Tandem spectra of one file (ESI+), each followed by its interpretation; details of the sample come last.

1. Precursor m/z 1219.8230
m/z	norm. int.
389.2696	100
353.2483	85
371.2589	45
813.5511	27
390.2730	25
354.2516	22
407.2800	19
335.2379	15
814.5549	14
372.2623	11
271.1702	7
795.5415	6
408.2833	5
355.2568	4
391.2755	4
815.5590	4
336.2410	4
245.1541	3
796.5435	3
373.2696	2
No confident match or formula. Eluted at 5.3 min.

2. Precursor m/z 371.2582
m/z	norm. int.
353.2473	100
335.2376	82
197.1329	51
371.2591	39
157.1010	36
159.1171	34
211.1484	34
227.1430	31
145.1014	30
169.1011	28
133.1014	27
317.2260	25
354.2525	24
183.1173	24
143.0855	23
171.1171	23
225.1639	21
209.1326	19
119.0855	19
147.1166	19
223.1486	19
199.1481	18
Composition C24H35O3+; not identified further. Class: Steroids and steroid derivatives. Possibly formed in the source. Eluted at 5.3 min.

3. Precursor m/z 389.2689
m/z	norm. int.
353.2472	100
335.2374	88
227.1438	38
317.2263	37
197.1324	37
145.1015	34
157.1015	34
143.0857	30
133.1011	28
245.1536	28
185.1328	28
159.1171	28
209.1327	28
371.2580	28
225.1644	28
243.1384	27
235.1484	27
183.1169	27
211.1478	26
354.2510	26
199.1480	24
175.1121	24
Composition C24H37O4+; not identified further. Eluted at 5.3 min.

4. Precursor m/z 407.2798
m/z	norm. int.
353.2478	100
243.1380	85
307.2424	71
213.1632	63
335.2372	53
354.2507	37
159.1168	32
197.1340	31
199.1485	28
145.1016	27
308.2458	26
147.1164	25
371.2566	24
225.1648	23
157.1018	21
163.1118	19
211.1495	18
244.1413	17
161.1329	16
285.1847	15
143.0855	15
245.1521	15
[M+H]+, C24H38O5, CC(CCC(=O)O)C1CCC2C3C(O)CC4CC(O)CCC4(C)C3CC(=O)C12C, 3-alpha-7-beta-12-keto [level 2] Possibly an in-source product of scan 1. Eluted at 5.4 min.

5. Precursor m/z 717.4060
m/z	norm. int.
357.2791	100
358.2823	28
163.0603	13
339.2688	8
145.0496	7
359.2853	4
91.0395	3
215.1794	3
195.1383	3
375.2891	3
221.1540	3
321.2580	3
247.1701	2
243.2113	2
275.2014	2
Composition C36H61O14+; not identified further. Class: Steroids and steroid derivatives. Eluted at 5.4 min.

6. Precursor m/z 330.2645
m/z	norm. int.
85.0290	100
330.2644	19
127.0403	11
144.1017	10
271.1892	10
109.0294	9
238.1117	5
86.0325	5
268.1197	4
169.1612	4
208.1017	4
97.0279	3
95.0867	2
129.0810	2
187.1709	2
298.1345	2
[M+H]+ of CAR 11:0, C18H35NO4 (rule-based lipid annotation). Eluted at 5.5 min.

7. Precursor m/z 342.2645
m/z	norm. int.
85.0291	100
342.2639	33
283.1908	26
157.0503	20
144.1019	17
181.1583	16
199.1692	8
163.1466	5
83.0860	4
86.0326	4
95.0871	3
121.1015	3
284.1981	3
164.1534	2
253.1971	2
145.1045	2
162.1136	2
[M+H]+ of CAR 12:1, C19H35NO4 (rule-based lipid annotation). Double-bond position and branching are not determined. Eluted at 5.5 min.

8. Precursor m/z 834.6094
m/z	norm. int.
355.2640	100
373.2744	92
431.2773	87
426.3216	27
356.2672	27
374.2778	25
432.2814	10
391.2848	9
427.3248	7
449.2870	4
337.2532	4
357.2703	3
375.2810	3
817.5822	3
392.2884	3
Composition C48H84NO10+; not identified further. Class: Steroids and steroid derivatives. Eluted at 5.6 min.

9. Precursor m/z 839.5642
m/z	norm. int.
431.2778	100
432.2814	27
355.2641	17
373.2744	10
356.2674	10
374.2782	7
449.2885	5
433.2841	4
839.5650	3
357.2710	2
Composition C48H80NaO10+; not identified further. Class: Steroids and steroid derivatives. Eluted at 5.6 min.

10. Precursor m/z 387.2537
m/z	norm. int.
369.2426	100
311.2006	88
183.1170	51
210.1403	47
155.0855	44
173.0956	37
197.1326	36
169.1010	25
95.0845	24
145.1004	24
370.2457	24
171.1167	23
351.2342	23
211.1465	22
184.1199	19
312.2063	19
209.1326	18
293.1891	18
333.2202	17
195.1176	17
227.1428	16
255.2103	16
Composition C24H35O4+; not identified further. Eluted at 5.8 min.
Ranked candidates: 12alpha-hydroxy-3-oxochola-4,6-dien-24-oate, CC(CCC(=O)O)C1CCC2C3C=CC4=CC(=O)CCC4(C)C3CC(O)C12C as [M+H]+: 30%; 7alpha,12alpha-dihydroxy-3-oxochol-4-en-24-oate, CC(CCC(=O)O)C1CCC2C3C(O)CC4=CC(=O)CCC4(C)C3CC(O)C12C as [M+H-H2O]+: 5%; not listed: 65%

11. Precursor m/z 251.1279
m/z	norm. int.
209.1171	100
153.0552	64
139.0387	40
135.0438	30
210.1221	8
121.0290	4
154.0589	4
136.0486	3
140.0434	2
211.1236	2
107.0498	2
Likely formula C14H18O4 ([M+H]+, ion C14H19O4+). Eluted at 5.9 min.

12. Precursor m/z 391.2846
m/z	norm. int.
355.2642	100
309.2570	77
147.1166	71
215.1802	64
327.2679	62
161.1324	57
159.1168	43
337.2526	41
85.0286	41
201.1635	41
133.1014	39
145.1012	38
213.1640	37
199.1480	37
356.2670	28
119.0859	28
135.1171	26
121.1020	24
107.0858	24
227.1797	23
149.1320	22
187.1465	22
Level 2: 12-Ketolithocholic acid | C24H38O4 | [M+H]+ | CC(CCC(=O)O)C1CCC2C3CCC4CC(O)CCC4(C)C3CC(=O)C12C. (Lipids and lipid-like molecules / Steroids and steroid derivatives). Eluted at 5.9 min.

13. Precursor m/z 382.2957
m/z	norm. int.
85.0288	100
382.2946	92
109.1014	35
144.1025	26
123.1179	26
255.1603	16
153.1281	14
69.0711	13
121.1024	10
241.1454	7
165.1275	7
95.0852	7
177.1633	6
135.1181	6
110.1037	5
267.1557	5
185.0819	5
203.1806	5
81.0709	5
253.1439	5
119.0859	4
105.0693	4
Level 3: CAR 15:2 | C22H39NO4 | [M+H]+. Eluted at 5.9 min.

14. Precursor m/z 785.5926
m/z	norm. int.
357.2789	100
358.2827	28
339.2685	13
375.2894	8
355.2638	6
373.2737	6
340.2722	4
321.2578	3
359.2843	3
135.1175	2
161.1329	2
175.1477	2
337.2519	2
Composition C48H81O8+; not identified further. Class: Steroids and steroid derivatives. Eluted at 6.0 min.
Ranked candidates for C24H40O4 [2M+H]+: Deoxycholic acid, CC(CCC(=O)O)C1CCC2C3CCC4CC(O)CCC4(C)C3CC(O)C12C: 30%; ChenoDeoxyCholic acid, CC(CCC(=O)O)C1CCC2C3C(O)CC4CC(O)CCC4(C)C3CCC12C: 13%; Hyodeoxycholic acid, CC(CCC(=O)O)C1CCC2C3CC(O)C4CC(O)CCC4(C)C3CCC12C: 5%; CC(CCC(=O)O)C1CCC2C3CCC4CC(O)CCC4(C)C3C(O)CC12C: 4%; 1beta,3alpha-Dihydroxy-5beta-cholan-24-oic Acid, CC(CCC(=O)O)C1CCC2C3CCC4CC(O)CC(O)C4(C)C3CCC12C: 3%; not listed: 45%

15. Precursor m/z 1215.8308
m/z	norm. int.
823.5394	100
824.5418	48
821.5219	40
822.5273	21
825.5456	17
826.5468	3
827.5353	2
No annotation. Eluted at 6.0 min.

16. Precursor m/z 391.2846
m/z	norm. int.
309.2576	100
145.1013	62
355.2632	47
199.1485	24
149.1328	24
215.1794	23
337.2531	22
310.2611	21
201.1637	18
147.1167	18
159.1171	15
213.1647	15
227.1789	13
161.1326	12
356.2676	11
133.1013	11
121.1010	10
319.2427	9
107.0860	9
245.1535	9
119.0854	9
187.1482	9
Neutral formula C24H38O4 ([M+H]+); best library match 12-Ketolithocholic acid, SMILES CC(CCC(=O)O)C1CCC2C3CCC4CC(O)CCC4(C)C3CC(=O)C12C. Eluted at 6.1 min.

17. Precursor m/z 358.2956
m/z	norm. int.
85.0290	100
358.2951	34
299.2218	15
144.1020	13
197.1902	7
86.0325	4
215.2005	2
Lipid: CAR 13:0 (C20H39NO4, [M+H]+). Eluted at 6.1 min.

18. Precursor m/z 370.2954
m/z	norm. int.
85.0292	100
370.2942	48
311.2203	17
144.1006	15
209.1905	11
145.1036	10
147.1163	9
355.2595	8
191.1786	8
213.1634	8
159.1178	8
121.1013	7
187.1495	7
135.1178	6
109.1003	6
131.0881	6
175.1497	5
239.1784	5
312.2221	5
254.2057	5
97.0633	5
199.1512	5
Fragments are those of a acylcarnitine. Mass fits CAR 14:1, C21H39NO4, as [M+H]+. Eluted at 6.1 min.

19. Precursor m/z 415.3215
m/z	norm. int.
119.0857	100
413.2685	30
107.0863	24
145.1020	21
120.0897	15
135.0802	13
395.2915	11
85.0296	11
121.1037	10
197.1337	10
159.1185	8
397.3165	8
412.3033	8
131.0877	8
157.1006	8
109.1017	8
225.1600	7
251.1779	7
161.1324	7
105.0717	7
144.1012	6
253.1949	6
Composition C27H43O3+; not identified further. Eluted at 6.2 min.
Ranked candidates for C27H42O3 [M+H]+: diosgenin, CC1CCC2(OC1)OC1CC3C4CC=C5CC(O)CCC5(C)C4CCC3(C)C1C2C: 11%; CC(C)=CC(O)C(O)C(C)C1CCC2C3CCC4CC(=O)C=CC4(C)C3CCC12C: 7%; 20S-Hydroxycholest-1-en-3,16-dione, CC(C)CCCC(C)(O)C1C(=O)CC2C3CCC4CC(=O)C=CC4(C)C3CCC21C: 3%; not listed: 79%

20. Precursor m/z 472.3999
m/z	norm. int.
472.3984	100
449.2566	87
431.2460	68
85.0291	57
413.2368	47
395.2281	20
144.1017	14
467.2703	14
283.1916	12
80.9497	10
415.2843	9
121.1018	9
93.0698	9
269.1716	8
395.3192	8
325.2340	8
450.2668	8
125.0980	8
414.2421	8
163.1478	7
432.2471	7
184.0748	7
Level 3: CAR 20:0;O | C27H53NO5 | [M+H]+. Eluted at 6.3 min.

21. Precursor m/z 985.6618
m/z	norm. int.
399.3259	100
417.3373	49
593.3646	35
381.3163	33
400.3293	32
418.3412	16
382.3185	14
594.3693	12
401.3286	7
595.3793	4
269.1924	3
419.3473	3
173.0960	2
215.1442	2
No annotation. Eluted at 6.3 min.

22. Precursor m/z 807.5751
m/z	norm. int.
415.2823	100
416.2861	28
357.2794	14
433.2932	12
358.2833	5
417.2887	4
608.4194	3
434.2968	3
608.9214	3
Composition C48H80NaO8+; not identified further. Class: Steroids and steroid derivatives. Eluted at 6.4 min.

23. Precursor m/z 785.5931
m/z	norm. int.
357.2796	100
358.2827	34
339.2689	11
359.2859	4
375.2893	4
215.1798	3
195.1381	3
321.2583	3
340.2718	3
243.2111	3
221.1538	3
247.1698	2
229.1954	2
Composition C48H81O8+; not identified further. Class: Steroids and steroid derivatives. Eluted at 6.4 min.

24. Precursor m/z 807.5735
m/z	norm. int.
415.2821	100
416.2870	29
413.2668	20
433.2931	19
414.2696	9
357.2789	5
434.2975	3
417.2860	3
Composition C48H80NaO8+; not identified further. Class: Steroids and steroid derivatives. Eluted at 6.4 min.

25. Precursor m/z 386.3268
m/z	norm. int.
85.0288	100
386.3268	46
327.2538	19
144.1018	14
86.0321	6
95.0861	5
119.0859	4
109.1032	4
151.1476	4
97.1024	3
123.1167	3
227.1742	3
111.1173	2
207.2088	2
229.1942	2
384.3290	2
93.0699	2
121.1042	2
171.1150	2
Level 3: CAR 15:0 | C22H43NO4 | [M+H]+. The spectrum gives chain length, not branching or attachment site. Eluted at 6.5 min.

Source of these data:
Organism or sample type: Acinonyx jubatus
Mass spectrometer: maXis
Treatment: original diet (Special Beef)
Health: healthy
Method: C18 positive ESI maXis
Material: feces
Study: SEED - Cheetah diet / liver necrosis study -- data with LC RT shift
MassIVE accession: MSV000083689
